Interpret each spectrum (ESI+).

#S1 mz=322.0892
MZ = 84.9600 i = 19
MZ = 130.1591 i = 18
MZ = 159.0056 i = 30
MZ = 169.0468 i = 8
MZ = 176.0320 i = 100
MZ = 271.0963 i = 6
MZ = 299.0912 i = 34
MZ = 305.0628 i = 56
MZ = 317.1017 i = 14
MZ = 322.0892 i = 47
Likely formula C13H17NO7 ([M+Na]+, ion C13H17NNaO7+). Class: Organooxygen compounds. This ion alone may not settle the call. Confidence 0.92. It comes off at 1.4 min.
Fragment ions: 322.0892 precursor; 305.0628 C13H14NaO7+ (loss of NH3); 176.0320 C7H7NNaO3+; 169.0468 C6H10NaO4+; 159.0056 C7H4NaO3+

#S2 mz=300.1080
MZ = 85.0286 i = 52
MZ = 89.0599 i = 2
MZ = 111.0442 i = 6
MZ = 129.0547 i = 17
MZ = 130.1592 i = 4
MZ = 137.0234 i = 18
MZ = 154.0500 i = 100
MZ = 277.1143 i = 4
Ion formula C13H18NO7+; adduct and structure open. Class: Organooxygen compounds. Confidence 1.00. It comes off at 1.5 min.
Fragment ions: 154.0500 C7H8NO3+; 137.0234 C7H5O3+; 129.0547 C6H9O3+; 111.0442 C6H7O2+; 85.0286 C4H5O2+

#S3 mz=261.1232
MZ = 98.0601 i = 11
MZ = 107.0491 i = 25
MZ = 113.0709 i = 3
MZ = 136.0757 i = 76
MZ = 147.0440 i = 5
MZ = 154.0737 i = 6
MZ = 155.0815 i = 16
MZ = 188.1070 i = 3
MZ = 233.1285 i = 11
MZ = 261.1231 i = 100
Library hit: cyclo(tyrosyl-prolyl); C14H16N2O3; [M+H]+; O=C1C(Cc2ccc(O)cc2)N=C(O)C2CCCN12. Class: Carboxylic acids and derivatives. It comes off at 1.5 min.
Fragment ions: 261.1231 precursor; 233.1285 C13H17N2O2+ (loss of CO); 188.1070 C12H14NO+ (loss of C2H3NO2); 155.0815 C7H11N2O2+; 147.0440 C9H7O2+; 136.0757 C8H10NO+ tyrosine immonium; 113.0709 C5H9N2O+; 107.0491 C7H7O+ hydroxybenzyl; 98.0601 C5H8NO+

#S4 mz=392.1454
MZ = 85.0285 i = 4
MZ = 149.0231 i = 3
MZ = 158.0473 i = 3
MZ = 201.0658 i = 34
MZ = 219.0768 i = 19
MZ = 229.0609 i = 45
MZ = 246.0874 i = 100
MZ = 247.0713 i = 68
Likely formula C18H21N3O7 ([M+H]+, ion C18H22N3O7+). Class: Pyridines and derivatives. Confidence 0.91. It comes off at 1.5 min.
Fragment ions: 247.0713 C12H11N2O4+; 246.0874 C12H12N3O3+; 229.0609 C12H9N2O3+; 219.0768 C11H11N2O3+; 201.0658 C11H9N2O2+; 85.0285 C4H5O2+

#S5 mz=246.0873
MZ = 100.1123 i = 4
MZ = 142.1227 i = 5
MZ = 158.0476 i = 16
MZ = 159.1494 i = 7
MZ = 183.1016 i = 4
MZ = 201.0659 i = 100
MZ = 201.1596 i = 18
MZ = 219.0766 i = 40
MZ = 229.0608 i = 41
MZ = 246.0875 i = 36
Level 2: Dipyrimicin B | C12H11N3O3 | [M+H]+ | COc1cc(C(N)=O)nc(-c2ccccn2)c1O. Class: Organoheterocyclic compounds > Pyridines and derivatives. Co-elutes with S4, which gives this ion as a fragment: possibly formed in the source. It comes off at 1.5 min.
Fragment ions: 246.0875 precursor; 229.0608 C12H9N2O3+ (loss of NH3); 219.0766 C11H11N2O3+ (loss of HCN); 201.0659 C11H9N2O2+ (loss of CH3NO); 158.0476 C9H6N2O+•

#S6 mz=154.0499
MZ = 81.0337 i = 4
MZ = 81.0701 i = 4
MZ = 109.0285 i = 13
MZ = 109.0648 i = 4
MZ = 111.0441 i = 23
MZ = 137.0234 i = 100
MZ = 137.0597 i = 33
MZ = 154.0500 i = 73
Ion formula C7H8NO3+; adduct and structure open. Class: Benzene and substituted derivatives. Confidence 1.00. It comes off at 1.5 min.
Fragment ions: 154.0500 precursor; 137.0234 C7H5O3+ (loss of NH3); 111.0441 C6H7O2+ (loss of HNCO); 109.0285 C6H5O2+ (loss of CH3NO)

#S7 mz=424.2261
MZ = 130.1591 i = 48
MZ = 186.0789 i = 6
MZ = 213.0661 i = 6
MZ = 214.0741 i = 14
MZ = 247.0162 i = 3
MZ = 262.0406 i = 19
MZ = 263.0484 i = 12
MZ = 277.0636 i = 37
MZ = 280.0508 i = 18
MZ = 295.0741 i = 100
Unassigned. It comes off at 1.5 min.

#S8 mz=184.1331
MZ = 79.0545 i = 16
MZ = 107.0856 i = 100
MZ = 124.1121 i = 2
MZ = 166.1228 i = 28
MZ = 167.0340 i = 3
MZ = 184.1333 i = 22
Ion formula C10H18NO2+; adduct and structure open. Confidence 1.00. It comes off at 1.5 min.
Fragment ions: 184.1333 precursor; 166.1228 C10H16NO+ (loss of H2O); 107.0856 C8H11+ (loss of C2H7NO2); 79.0545 C6H7+

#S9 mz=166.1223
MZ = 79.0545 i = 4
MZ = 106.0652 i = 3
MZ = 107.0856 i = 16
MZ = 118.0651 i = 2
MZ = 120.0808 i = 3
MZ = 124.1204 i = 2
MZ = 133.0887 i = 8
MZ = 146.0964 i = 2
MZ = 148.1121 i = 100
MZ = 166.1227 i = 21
Ion formula C10H16NO+; adduct and structure open. Confidence 1.00. Possibly an in-source product of S8. It comes off at 1.5 min.
Fragment ions: 166.1227 precursor; 148.1121 C10H14N+ (loss of H2O); 107.0856 C8H11+ (loss of C2H5NO)

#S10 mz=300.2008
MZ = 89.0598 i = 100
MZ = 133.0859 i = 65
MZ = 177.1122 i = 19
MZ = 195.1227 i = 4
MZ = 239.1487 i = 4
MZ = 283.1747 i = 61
Best structure, with high confidence: Hexaethylene glycol, OCCOCCOCCOCCOCCOCCO (C12H26O7, [M+NH4]+). Class: Organooxygen compounds. Confidence 0.95. It comes off at 1.6 min.
Ranked candidates for C12H26O7 [M+NH4]+: Hexaethylene glycol, OCCOCCOCCOCCOCCOCCO, p=95%; something else, p=5%
Fragment ions: 283.1747 C12H27O7+ (loss of NH3); 195.1227 C8H19O5+; 133.0859 C6H13O3+; 89.0598 C4H9O2+

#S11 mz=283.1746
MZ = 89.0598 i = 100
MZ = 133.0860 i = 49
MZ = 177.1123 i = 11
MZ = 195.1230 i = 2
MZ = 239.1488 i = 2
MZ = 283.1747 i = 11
C12H26O7, seen as [M+H]+. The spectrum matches Hexaethylene glycol, OCCOCCOCCOCCOCCOCCO (MSI level 2). Class: Organic oxygen compounds / Organooxygen compounds. May be an in-source fragment of S10. It comes off at 1.6 min.
Fragment ions: 283.1747 precursor; 239.1488 C10H23O6+ (loss of C2H4O); 195.1230 C8H19O5+ (loss of C4H8O2); 177.1123 C8H17O4+; 133.0860 C6H13O3+; 89.0598 C4H9O2+

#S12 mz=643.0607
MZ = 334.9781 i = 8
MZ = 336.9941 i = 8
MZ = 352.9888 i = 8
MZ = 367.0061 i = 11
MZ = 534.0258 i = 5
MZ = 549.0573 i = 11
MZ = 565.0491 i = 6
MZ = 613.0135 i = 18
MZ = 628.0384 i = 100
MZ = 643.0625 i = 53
No annotation. It comes off at 1.6 min.

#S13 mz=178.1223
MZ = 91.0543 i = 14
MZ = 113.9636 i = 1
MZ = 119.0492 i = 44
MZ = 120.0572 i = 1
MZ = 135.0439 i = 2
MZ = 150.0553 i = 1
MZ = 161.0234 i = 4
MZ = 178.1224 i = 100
Ion formula C11H16NO+; adduct and structure open. Confidence 1.00. It comes off at 1.7 min.
Ranked candidates for C11H16NO [M]+: [(E)-2-(4-hydroxyphenyl)ethenyl]-trimethylazanium, C[N+](C)(C)C=Cc1ccc(O)cc1, p=12%; trimethyl(phenacyl)azanium, C[N+](C)(C)CC(=O)c1ccccc1, p=10%; trimethyl-(4-methylbenzoyl)azanium, Cc1ccc(C(=O)[N+](C)(C)C)cc1, p=6%; (2-formylphenyl)methyl-trimethylazanium, C[N+](C)(C)Cc1ccccc1C=O, p=5%; something else, p=67%
Fragment ions: 178.1224 precursor; 119.0492 C8H7O+ (loss of C3H9N); 91.0543 C7H7+ (loss of C4H9NO)

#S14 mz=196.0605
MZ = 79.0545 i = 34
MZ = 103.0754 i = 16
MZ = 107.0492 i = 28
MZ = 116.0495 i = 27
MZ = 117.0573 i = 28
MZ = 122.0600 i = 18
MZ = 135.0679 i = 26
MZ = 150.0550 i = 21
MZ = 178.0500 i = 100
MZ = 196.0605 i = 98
Ion formula C9H10NO4+; adduct and structure open. Confidence 0.99. It comes off at 1.7 min.
Fragment ions: 196.0605 precursor; 178.0500 C9H8NO3+ (loss of H2O); 150.0550 C8H8NO2+ (loss of CH2O2); 135.0679 C8H9NO+•; 122.0600 C7H8NO+ (loss of C2H2O3); 117.0573 C8H7N+•; 116.0495 C8H6N+ (loss of CH4O4); 107.0492 C7H7O+ (loss of C2H3NO3); 79.0545 C6H7+

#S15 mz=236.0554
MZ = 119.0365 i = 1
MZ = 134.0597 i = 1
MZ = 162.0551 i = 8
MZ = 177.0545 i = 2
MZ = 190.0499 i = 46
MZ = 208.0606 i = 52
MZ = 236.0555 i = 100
Likely formula C11H9NO5 ([M+H]+, ion C11H10NO5+). Class: Quinolines and derivatives. Confidence 0.97. It comes off at 1.7 min.
Fragment ions: 236.0555 precursor; 208.0606 C10H10NO4+ (loss of CO); 190.0499 C10H8NO3+ (loss of CH2O2); 162.0551 C9H8NO2+ (loss of C2H2O3)

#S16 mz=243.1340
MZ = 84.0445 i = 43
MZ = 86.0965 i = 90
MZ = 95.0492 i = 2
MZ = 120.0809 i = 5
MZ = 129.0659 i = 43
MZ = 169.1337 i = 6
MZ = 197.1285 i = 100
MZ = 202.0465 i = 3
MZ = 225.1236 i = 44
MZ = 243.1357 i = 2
Likely formula C11H18N2O4 ([M+H]+, ion C11H19N2O4+). Class: Carboxylic acids and derivatives. Confidence 0.84. It comes off at 1.7 min.
Ranked candidates for C11H18N2O4 [M+H]+: 3-(5-butan-2-yl-3,6-dioxopiperazin-2-yl)propanoic acid, CCC(C)C1NC(=O)C(CCC(=O)O)NC1=O, p=7%; PyroglutamylIsoleucine, CCC(C)C(NC(=O)C1CCC(=O)N1)C(=O)O, p=6%; Pyroglutamylleucine, CC(C)CC(NC(=O)C1CCC(=O)N1)C(=O)O, p=5%; something else, p=82%
Fragment ions: 243.1357 precursor; 225.1236 C11H17N2O3+ (loss of H2O); 197.1285 C10H17N2O2+ (loss of CH2O2); 169.1337 C9H17N2O+ (loss of C2H2O3); 129.0659 C5H9N2O2+; 120.0809 C8H10N+; 86.0965 C5H12N+; 84.0445 C4H6NO+

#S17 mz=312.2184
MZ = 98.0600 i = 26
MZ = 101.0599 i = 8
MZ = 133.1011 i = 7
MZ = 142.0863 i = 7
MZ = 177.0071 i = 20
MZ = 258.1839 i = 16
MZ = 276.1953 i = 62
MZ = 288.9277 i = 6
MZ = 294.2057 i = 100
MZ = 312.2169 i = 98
Tentative composition C17H30NO4+. Confidence 0.59. It comes off at 1.7 min.
Fragment ions: 312.2169 precursor; 294.2057 C17H28NO3+ (loss of H2O); 276.1953 C17H26NO2+ (loss of 2 H2O); 258.1839 C17H24NO+ (loss of 3 H2O); 142.0863 C7H12NO2+; 133.1011 C10H13+; 101.0599 C5H9O2+; 98.0600 C5H8NO+

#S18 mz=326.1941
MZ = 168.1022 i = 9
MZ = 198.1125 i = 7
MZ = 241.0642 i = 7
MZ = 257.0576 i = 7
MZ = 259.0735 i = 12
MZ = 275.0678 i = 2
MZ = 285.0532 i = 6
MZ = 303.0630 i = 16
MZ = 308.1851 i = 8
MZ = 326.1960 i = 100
Unknown. It comes off at 1.7 min.

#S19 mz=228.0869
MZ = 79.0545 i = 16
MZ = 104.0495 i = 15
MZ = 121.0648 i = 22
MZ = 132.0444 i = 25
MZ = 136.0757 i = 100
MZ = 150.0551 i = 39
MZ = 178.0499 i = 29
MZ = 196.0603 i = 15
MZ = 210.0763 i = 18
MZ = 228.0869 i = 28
Ion formula C10H14NO5+; adduct and structure open. Confidence 1.00. It comes off at 1.7 min.
Fragment ions: 228.0869 precursor; 210.0763 C10H12NO4+ (loss of H2O); 196.0603 C9H10NO4+ (loss of CH4O); 178.0499 C9H8NO3+ (loss of CH6O2); 150.0551 C8H8NO2+ (loss of C2H6O3); 136.0757 C8H10NO+ (loss of C2H4O4); 132.0444 C8H6NO+ (loss of C2H8O4); 121.0648 C8H9O+; 104.0495 C7H6N+; 79.0545 C6H7+

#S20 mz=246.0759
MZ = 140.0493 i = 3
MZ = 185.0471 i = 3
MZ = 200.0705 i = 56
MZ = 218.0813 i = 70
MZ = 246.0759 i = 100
Likely formula C13H11NO4 ([M+H]+, ion C13H12NO4+). Confidence 0.99. It comes off at 1.7 min.
Fragment ions: 246.0759 precursor; 218.0813 C12H12NO3+ (loss of CO); 200.0705 C12H10NO2+ (loss of CH2O2)

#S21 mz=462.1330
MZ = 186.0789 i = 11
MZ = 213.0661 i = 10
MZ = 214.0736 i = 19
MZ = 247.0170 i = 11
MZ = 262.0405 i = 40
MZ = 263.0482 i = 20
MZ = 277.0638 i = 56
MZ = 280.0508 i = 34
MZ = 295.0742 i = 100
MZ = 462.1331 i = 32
Likely formula C21H23N3O7S ([M+H]+, ion C21H24N3O7S+). Class: Pyridines and derivatives. Confidence 0.94. It comes off at 1.8 min.
Fragment ions: 462.1331 precursor; 295.0742 C13H15N2O4S+; 277.0638 C13H13N2O3S+; 262.0405 C12H10N2O3S+•; 213.0661 C12H9N2O2+; 186.0789 C11H10N2O+•

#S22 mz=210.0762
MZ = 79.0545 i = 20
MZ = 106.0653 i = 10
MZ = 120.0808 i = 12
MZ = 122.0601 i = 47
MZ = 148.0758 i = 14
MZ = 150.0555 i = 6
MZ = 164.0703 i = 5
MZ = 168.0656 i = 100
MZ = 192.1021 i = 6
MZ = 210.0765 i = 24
Ion formula C10H12NO4+; adduct and structure open. Confidence 1.00. It comes off at 1.8 min.
Fragment ions: 210.0765 precursor; 168.0656 C8H10NO3+ (loss of C2H2O); 164.0703 C9H10NO2+ (loss of CH2O2); 150.0555 C8H8NO2+ (loss of C2H4O2); 148.0758 C9H10NO+ (loss of CH2O3); 122.0601 C7H8NO+ (loss of C3H4O3); 120.0808 C8H10N+ (loss of C2H2O4); 106.0653 C7H8N+; 79.0545 C6H7+

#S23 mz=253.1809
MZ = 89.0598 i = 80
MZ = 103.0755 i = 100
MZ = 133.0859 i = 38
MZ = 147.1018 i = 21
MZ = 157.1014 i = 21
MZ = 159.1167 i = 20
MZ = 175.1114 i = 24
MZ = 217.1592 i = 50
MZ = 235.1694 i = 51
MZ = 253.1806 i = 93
Likely formula C15H24O3 ([M+H]+, ion C15H25O3+). Confidence 0.94. It comes off at 1.8 min.
Fragment ions: 253.1806 precursor; 235.1694 C15H23O2+ (loss of H2O); 217.1592 C15H21O+ (loss of 2 H2O); 175.1114 C12H15O+ (loss of C3H10O2); 159.1167 C12H15+ (loss of C3H10O3); 157.1014 C12H13+ (loss of C3H12O3); 147.1018 C7H15O3+; 103.0755 C5H11O2+

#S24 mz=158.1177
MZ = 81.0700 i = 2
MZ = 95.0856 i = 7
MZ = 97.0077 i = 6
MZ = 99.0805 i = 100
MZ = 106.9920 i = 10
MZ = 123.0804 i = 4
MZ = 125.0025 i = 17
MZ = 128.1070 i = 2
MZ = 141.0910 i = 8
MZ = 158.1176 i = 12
Ion formula C8H16NO2+; adduct and structure open. Confidence 0.98. It comes off at 1.8 min.
Fragment ions: 158.1176 precursor; 141.0910 C8H13O2+ (loss of NH3); 123.0804 C8H11O+ (loss of H2O + NH3); 99.0805 C6H11O+ (loss of C2H5NO); 95.0856 C7H11+ (loss of CH5NO2)

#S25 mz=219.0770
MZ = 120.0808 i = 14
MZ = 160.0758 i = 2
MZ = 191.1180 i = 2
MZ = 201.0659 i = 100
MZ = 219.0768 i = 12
Ion formula C11H11N2O3+; adduct and structure open. Confidence 1.00. It comes off at 1.8 min.
Fragment ions: 219.0768 precursor; 201.0659 C11H9N2O2+ (loss of H2O); 120.0808 C8H10N+ (loss of C3HNO3)

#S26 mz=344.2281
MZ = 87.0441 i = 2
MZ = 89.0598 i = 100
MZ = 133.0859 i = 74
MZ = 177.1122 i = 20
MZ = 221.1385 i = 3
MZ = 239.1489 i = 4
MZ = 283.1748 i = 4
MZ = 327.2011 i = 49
Best structure, with high confidence: heptaethylene glycol, OCCOCCOCCOCCOCCOCCOCCO (C14H30O8, [M+NH4]+). Class: Organooxygen compounds. Confidence 0.96. It comes off at 1.8 min.
Ranked candidates for C14H30O8 [M+NH4]+: heptaethylene glycol, OCCOCCOCCOCCOCCOCCOCCO, p=96%; something else, p=4%
Fragment ions: 327.2011 C14H31O8+ (loss of NH3); 239.1489 C10H23O6+; 177.1122 C8H17O4+; 133.0859 C6H13O3+; 89.0598 C4H9O2+

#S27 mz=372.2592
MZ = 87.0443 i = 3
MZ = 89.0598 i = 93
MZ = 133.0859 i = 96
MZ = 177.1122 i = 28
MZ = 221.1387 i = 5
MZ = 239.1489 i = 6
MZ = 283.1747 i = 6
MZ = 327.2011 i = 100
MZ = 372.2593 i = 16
Likely formula C16H34O8 ([M+NH4]+, ion C16H38NO8+). Class: Organooxygen compounds. Confidence 0.96. It comes off at 1.8 min.
Ranked candidates for C16H34O8 [M+NH4]+: CCOCCOCCOCCOCCOCCOCCOCCO, p=20%; something else, p=80%
Fragment ions: 372.2593 precursor; 327.2011 C14H31O8+ (loss of C2H7N); 283.1747 C12H27O7+ (loss of C4H11NO); 239.1489 C10H23O6+; 177.1122 C8H17O4+; 133.0859 C6H13O3+; 89.0598 C4H9O2+

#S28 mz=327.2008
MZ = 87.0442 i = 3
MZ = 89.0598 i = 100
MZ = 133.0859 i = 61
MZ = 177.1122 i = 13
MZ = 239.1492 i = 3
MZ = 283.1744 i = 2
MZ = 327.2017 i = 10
Ion formula C14H31O8+; adduct and structure open. Class: Organooxygen compounds. Confidence 1.00. It comes off at 1.8 min.
Fragment ions: 327.2017 precursor; 177.1122 C8H17O4+; 133.0859 C6H13O3+; 89.0598 C4H9O2+

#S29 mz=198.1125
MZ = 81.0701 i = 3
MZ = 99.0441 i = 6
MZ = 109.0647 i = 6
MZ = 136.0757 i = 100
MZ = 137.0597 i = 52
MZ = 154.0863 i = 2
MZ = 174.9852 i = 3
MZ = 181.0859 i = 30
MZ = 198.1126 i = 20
Ion formula C10H16NO3+; adduct and structure open. Confidence 0.99. It comes off at 1.8 min.
Fragment ions: 198.1126 precursor; 181.0859 C10H13O3+ (loss of NH3); 137.0597 C8H9O2+ (loss of C2H7NO); 136.0757 C8H10NO+ (loss of C2H6O2); 109.0647 C7H9O+ (loss of C3H7NO2); 99.0441 C5H7O2+ (loss of C5H9NO)

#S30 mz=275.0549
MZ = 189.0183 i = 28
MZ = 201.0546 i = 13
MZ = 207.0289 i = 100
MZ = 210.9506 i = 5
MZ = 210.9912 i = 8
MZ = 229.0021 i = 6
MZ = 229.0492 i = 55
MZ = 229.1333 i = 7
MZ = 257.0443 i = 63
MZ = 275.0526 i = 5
Ion formula C14H11O6+; adduct and structure open. Confidence 0.98. It comes off at 1.8 min.
Fragment ions: 275.0526 precursor; 257.0443 C14H9O5+ (loss of H2O); 229.0492 C13H9O4+ (loss of CH2O2); 207.0289 C10H7O5+ (loss of C4H4O); 201.0546 C12H9O3+ (loss of C2H2O3)

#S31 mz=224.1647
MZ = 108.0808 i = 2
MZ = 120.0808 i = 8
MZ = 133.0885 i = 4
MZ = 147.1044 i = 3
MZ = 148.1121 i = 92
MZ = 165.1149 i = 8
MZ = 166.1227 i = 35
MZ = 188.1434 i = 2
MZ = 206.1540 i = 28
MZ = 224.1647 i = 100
Likely formula C13H21NO2 ([M+H]+, ion C13H22NO2+). Class: Benzene and substituted derivatives. Confidence 1.00. It comes off at 1.9 min.
Ranked candidates for C13H21NO2 [M+H]+: 2-[N-(1-hydroxypropan-2-yl)-4-methylanilino]propan-1-ol, Cc1ccc(N(C(C)CO)C(C)CO)cc1, p=8%; 2-[N-(1-hydroxypropan-2-yl)-3-methylanilino]propan-1-ol, Cc1cccc(N(C(C)CO)C(C)CO)c1, p=3%; something else, p=89%
Fragment ions: 224.1647 precursor; 206.1540 C13H20NO+ (loss of H2O); 166.1227 C10H16NO+ (loss of C3H6O); 148.1121 C10H14N+ (loss of C3H8O2); 120.0808 C8H10N+

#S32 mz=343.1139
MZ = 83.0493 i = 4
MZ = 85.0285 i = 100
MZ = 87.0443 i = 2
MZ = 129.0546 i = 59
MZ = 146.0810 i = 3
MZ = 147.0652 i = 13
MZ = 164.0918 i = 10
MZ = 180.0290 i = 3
Likely formula C14H15NO8 ([M+NH4]+, ion C14H19N2O8+). Confidence 0.93. It comes off at 1.9 min.
Ranked candidates for C14H15NO8 [M+NH4]+: CC1OC(Oc2cccc3c(=O)[nH]c(=O)oc23)C(O)C(O)C1O, p=27%; something else, p=73%
Fragment ions: 164.0918 C6H14NO4+; 147.0652 C6H11O4+; 129.0546 C6H9O3+; 85.0285 C4H5O2+; 83.0493 C5H7O+

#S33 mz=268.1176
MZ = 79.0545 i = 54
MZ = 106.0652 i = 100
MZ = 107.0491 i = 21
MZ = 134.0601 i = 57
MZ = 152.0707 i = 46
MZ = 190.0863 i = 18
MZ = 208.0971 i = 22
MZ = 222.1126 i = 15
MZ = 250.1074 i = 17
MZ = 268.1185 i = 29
Ion formula C13H18NO5+; adduct and structure open. Confidence 0.97. It comes off at 1.9 min.
Fragment ions: 268.1185 precursor; 250.1074 C13H16NO4+ (loss of H2O); 222.1126 C12H16NO3+ (loss of CH2O2); 208.0971 C11H14NO3+ (loss of C2H4O2); 190.0863 C11H12NO2+ (loss of C2H6O3); 152.0707 C8H10NO2+; 134.0601 C8H8NO+; 107.0491 C7H7O+; 106.0652 C7H8N+; 79.0545 C6H7+

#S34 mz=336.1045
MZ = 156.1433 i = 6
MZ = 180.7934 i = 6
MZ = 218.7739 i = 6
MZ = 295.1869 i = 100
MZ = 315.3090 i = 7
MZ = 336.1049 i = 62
No confident match or formula. It comes off at 1.9 min.

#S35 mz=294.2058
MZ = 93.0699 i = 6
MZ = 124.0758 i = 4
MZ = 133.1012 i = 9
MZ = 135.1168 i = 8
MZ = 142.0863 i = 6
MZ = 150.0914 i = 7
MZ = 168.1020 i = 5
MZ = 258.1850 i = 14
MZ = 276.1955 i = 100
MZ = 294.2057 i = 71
Likely formula C17H27NO3 ([M+H]+, ion C17H28NO3+). Confidence 0.95. It comes off at 1.9 min.
Fragment ions: 294.2057 precursor; 276.1955 C17H26NO2+ (loss of H2O); 258.1850 C17H24NO+ (loss of 2 H2O); 168.1020 C9H14NO2+; 150.0914 C9H12NO+; 142.0863 C7H12NO2+; 135.1168 C10H15+; 133.1012 C10H13+; 93.0699 C7H9+

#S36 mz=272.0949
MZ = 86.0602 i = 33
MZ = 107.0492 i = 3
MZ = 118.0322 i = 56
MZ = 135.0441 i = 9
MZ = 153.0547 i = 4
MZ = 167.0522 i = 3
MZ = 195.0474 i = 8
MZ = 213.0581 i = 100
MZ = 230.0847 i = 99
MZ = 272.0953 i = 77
Likely formula C12H17NO4S ([M+H]+, ion C12H18NO4S+). Confidence 0.91. It comes off at 1.9 min.
Fragment ions: 272.0953 precursor; 230.0847 C10H16NO3S+ (loss of C2H2O); 213.0581 C10H13O3S+ (loss of C2H5NO); 195.0474 C10H11O2S+ (loss of C2H7NO2); 135.0441 C8H7O2+; 118.0322 C4H8NOS+; 86.0602 C4H8NO+

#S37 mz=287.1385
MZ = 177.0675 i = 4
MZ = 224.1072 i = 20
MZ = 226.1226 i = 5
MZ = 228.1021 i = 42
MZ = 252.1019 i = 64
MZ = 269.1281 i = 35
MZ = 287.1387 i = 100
Likely formula C16H18N2O3 ([M+H]+, ion C16H19N2O3+). Confidence 0.93. It comes off at 1.9 min.
Ranked candidates for C16H18N2O3 [M+H]+: NC(=O)CC1(O)CCCN(C(=O)C#Cc2ccccc2)C1 (in silico), p=5%; CCC1C(=O)c2c([nH]c3ccccc23)C(O)C1CC(N)=O, p=5%; 4-(4-anilinophenyl)-3,4-dihydroxybutanamide, NC(=O)CC(O)C(O)c1ccc(Nc2ccccc2)cc1, p=4%; something else, p=86%
Fragment ions: 287.1387 precursor; 269.1281 C16H17N2O2+ (loss of H2O); 252.1019 C16H14NO2+ (loss of H2O + NH3); 228.1021 C14H14NO2+ (loss of C2H5NO); 226.1226 C15H16NO+ (loss of CH3NO2); 224.1072 C15H14NO+ (loss of CH5NO2)

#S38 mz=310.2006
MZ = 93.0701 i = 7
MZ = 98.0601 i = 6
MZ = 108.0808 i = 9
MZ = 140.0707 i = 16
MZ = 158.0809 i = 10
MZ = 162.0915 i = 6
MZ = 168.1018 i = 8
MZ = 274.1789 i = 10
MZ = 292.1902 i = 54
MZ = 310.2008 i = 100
Ion formula C17H28NO4+; adduct and structure open. Confidence 0.96. It comes off at 1.9 min.
Fragment ions: 310.2008 precursor; 292.1902 C17H26NO3+ (loss of H2O); 274.1789 C17H24NO2+ (loss of 2 H2O); 168.1018 C9H14NO2+; 162.0915 C10H12NO+; 158.0809 C7H12NO3+; 140.0707 C7H10NO2+; 108.0808 C7H10N+; 98.0601 C5H8NO+; 93.0701 C7H9+

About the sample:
Species: Amycolatopsis
Mass spectrometer: Q-Exactive
Study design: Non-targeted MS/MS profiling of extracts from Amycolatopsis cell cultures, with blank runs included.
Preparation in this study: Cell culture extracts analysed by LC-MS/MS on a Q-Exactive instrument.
Sample metadata: method: Q-Exactive LC-MS/MS; material: cell culture extract
Dataset: Amycolatopsis Extracts
Repository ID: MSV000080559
